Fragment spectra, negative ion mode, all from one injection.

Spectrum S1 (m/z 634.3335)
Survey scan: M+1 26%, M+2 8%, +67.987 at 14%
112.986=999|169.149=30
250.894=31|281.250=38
Ion formula C28H54NNaO11P-; adduct and structure open. Another ion of the same compound would help confirm this. Retention time: 13.8 min. Energy setting: 40.
Assigned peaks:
- m/z 112.986 C2H2NaO4-

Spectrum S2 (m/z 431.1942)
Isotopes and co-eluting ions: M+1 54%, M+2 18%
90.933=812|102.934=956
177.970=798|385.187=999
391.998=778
Unknown. Retention time: 16.4 min. Energy setting: 40.

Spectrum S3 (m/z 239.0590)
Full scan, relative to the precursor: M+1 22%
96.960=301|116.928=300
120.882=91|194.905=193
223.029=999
No confident match or formula. Retention time: 14.2 min. Energy setting: 40.

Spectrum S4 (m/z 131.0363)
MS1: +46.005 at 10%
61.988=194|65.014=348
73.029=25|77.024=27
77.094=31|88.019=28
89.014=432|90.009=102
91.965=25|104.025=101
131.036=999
Ion formula C6H3N4-; adduct and structure open. Class: Organonitrogen compounds. Retention time: 16.2 min. Energy setting: 40.
Assigned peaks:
- m/z 65.014 C3HN2-
- m/z 90.009 C4N3-
- m/z 131.036 precursor

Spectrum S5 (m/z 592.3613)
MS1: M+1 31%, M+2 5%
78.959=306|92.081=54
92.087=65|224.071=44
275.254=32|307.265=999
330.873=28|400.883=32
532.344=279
Lipid: LPC 20:2 (C28H54NO7P, [M+HCOO]-). The chain is known only by its carbons and double bonds. Retention time: 14.0 min. Energy setting: 40.
Assigned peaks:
- m/z 78.959 O3P-
- m/z 307.265 C20H35O2-

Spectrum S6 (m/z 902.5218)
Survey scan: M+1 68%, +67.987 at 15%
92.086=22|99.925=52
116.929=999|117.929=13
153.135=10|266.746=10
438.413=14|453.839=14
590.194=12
Unknown. Retention time: 15.3 min. Energy setting: 40.

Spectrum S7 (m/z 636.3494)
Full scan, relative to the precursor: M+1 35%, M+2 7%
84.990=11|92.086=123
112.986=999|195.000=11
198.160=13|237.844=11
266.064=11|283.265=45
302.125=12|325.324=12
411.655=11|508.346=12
Ion formula C28H56NNaO11P-; adduct and structure open. Another ion of the same compound would help confirm this. Retention time: 14.7 min. Energy setting: 40.
Assigned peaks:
- m/z 112.986 C2H2NaO4-
- m/z 283.265 C18H35O2-

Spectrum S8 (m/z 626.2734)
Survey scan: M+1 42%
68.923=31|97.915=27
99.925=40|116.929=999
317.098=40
Not annotated. Retention time: 14.0 min. Energy setting: 40.

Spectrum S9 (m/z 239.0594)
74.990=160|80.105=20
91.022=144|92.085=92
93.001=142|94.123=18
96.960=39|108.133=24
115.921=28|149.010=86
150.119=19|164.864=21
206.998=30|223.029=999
Unknown. Retention time: 15.5 min. Energy setting: 40.

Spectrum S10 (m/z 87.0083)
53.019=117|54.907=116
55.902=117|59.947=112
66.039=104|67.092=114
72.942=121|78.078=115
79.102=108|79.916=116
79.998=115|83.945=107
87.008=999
Not annotated. Retention time: 14.7 min. Energy setting: 40.

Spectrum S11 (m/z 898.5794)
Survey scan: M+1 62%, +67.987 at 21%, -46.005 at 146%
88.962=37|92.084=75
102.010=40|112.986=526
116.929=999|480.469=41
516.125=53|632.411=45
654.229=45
Unknown. Retention time: 16.6 min. Energy setting: 40.

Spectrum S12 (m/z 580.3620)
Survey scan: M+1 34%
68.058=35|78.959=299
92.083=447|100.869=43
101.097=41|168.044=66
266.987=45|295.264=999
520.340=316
Lipid: LPC 19:1 (C27H54NO7P, [M+HCOO]-). The chain is known only by its carbons and double bonds. Retention time: 14.2 min. Energy setting: 40.
Assigned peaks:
- m/z 78.959 O3P-
- m/z 101.097 C6H13O-
- m/z 295.264 C19H35O2-
- m/z 520.340 C26H51NO7P-

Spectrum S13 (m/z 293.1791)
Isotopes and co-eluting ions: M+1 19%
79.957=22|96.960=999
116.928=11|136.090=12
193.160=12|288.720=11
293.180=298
Likely formula C14H30O4S ([M-H]-, ion C14H29O4S-). Class: Organic sulfuric acids and derivatives. Retention time: 14.3 min. Energy setting: 40.
Assigned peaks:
- m/z 96.960 HO4S-
- m/z 293.180 precursor
Chance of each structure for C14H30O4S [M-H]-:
- Myristyl sulfate, CCCCCCCCCCCCCCOS(=O)(=O)O 30%
- sodium-tetradecyl-sulfate, CCCCC(CC)CCC(CC(C)C)OS(=O)(=O)O 29%
- none of these 41%

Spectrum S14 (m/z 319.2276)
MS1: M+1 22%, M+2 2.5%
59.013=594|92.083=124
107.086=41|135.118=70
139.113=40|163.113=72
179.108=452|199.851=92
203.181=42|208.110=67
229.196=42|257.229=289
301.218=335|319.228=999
Lipid FA 20:4;O (C20H32O3, [M-H]-), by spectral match. The places of the oxygens and of any double bond are not determined. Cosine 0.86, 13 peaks. Retention time: 13.9 min. Energy setting: 40.
Assigned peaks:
- m/z 59.013 C2H3O2-
- m/z 107.086 C8H11-
- m/z 135.118 C10H15-
- m/z 139.113 C9H15O-
- m/z 163.113 C11H15O-
- m/z 179.108 C11H15O2-
- m/z 203.181 C15H23-
- m/z 208.110 C12H16O3-•
- m/z 229.196 C17H25-
- m/z 301.218 C20H29O2-
- m/z 319.228 precursor

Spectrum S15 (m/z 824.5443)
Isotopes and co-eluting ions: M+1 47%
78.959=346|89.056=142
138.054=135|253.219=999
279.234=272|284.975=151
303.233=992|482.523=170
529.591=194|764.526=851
[M+HCOO]- of PC 16:1_20:4, C44H78NO8P (rule-based lipid annotation). Retention time: 16.1 min. Energy setting: 40.
Assigned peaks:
- m/z 78.959 O3P-
- m/z 279.234 C18H31O2-
- m/z 303.233 C20H31O2-

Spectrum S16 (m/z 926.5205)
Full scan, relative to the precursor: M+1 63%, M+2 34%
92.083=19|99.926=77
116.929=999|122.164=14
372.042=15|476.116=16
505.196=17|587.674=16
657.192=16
Unassigned. Retention time: 14.3 min. Energy setting: 40.

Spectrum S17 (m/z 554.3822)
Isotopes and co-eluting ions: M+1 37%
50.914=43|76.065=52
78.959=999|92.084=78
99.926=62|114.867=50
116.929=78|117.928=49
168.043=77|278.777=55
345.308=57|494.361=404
Unassigned. Retention time: 15.0 min. Energy setting: 40.

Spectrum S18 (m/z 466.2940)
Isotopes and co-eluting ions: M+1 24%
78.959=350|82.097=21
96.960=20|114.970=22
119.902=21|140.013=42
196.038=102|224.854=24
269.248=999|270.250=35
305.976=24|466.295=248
Lipid: LPE 17:0 (C22H46NO7P, [M-H]-). The spectrum gives chain length, not branching or attachment site. Retention time: 14.0 min. Energy setting: 40.
Assigned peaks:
- m/z 78.959 O3P-
- m/z 140.013 C2H7NO4P-
- m/z 196.038 C5H11NO5P-
- m/z 269.248 C17H33O2-
- m/z 466.295 precursor

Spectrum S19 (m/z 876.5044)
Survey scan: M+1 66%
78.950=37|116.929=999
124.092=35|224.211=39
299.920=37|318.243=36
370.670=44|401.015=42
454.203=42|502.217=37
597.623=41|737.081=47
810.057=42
Unknown. Retention time: 16.4 min. Energy setting: 40.

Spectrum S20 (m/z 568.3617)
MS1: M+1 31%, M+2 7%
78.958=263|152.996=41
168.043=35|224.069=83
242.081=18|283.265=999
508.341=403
Lipid: LPC 18:0 (C26H54NO7P, [M+HCOO]-). Retention time: 14.6 min. Energy setting: 40.
Assigned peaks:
- m/z 78.958 O3P-
- m/z 152.996 C3H6O5P-
- m/z 224.069 C7H15NO5P-
- m/z 283.265 C18H35O2-
- m/z 508.341 C25H51NO7P-

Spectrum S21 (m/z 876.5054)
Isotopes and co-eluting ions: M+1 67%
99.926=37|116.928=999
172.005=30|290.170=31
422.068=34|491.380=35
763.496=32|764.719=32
Unassigned. Retention time: 15.5 min. Energy setting: 40.

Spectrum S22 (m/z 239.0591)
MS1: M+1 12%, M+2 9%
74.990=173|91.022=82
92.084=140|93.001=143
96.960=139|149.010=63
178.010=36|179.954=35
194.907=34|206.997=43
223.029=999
Unassigned. Retention time: 15.1 min. Energy setting: 40.

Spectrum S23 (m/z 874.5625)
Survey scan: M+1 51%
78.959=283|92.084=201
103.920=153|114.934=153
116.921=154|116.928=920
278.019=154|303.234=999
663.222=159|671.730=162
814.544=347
Level 3: PC 20:4_20:4 | C48H80NO8P | [M+HCOO]-. Double-bond positions are not determined. Retention time: 15.0 min. Energy setting: 40.
Assigned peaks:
- m/z 78.959 O3P-
- m/z 303.234 C20H31O2-

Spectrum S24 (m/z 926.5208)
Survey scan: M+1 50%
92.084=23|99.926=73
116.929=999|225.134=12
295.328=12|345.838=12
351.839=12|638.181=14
No annotation. Retention time: 14.4 min. Energy setting: 40.

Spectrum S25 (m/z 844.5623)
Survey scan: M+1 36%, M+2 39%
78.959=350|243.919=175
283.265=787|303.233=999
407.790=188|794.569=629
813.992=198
Unknown. Retention time: 15.1 min. Energy setting: 40.

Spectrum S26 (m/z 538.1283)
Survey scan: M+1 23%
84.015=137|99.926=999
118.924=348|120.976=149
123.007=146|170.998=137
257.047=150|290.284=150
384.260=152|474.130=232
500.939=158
No annotation. Retention time: 14.8 min. Energy setting: 40.

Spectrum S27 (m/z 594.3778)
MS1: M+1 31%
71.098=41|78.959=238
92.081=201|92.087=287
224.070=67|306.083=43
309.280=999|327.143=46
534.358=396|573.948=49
Level 3: LPC 20:1 | C28H56NO7P | [M+HCOO]-. Retention time: 14.8 min. Energy setting: 40.
Assigned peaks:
- m/z 78.959 O3P-
- m/z 224.070 C7H15NO5P-
- m/z 309.280 C20H37O2-

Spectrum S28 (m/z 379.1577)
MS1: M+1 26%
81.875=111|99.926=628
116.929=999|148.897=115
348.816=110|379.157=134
No confident match or formula. Retention time: 16.3 min. Energy setting: 40.

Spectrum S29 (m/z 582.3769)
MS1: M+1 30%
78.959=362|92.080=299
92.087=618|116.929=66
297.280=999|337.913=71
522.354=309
[M+HCOO]- of LPC 19:0, C27H56NO7P (rule-based lipid annotation). The spectrum gives chain length, not branching or attachment site. Retention time: 15.2 min. Energy setting: 40.
Assigned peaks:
- m/z 78.959 O3P-
- m/z 297.280 C19H37O2-

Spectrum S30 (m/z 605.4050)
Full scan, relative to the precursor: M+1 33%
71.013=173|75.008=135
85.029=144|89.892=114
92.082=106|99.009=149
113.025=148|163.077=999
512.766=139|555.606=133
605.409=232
Likely formula C35H58O8 ([M-H]-, ion C35H57O8-). Retention time: 16.4 min. Energy setting: 40.
Assigned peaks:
- m/z 71.013 C3H3O2-
- m/z 75.008 C2H3O3-
- m/z 85.029 C4H5O2-
- m/z 99.009 C4H3O3-
- m/z 113.025 C5H5O3-
- m/z 163.077 C10H11O2-
- m/z 605.409 precursor
Chance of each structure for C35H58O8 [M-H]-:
- Cc1c(C)c2c(c(C)c1OC1OC(C(=O)O)C(O)C(O)C1O)CCC(C)(CCCC(C)CCCC(C)CCCC(C)C)O2 (in silico) 16%
- none of these 84%

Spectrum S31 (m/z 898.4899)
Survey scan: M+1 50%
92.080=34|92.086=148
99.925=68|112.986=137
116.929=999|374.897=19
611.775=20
Unknown. Retention time: 14.8 min. Energy setting: 40.

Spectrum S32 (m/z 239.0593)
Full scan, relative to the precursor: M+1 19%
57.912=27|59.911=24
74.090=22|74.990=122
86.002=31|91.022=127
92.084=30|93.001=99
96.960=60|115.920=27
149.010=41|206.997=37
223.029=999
No confident match or formula. Retention time: 15.3 min. Energy setting: 40.

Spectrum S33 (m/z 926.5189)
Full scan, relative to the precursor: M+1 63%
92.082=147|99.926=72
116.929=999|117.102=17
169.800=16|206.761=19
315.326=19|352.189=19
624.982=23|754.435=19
Unassigned. Retention time: 14.6 min. Energy setting: 40.

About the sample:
Source: Canis lupus familiaris
Acquired on: Thermo Q Exactive Orbitrap
Material: serum
Sample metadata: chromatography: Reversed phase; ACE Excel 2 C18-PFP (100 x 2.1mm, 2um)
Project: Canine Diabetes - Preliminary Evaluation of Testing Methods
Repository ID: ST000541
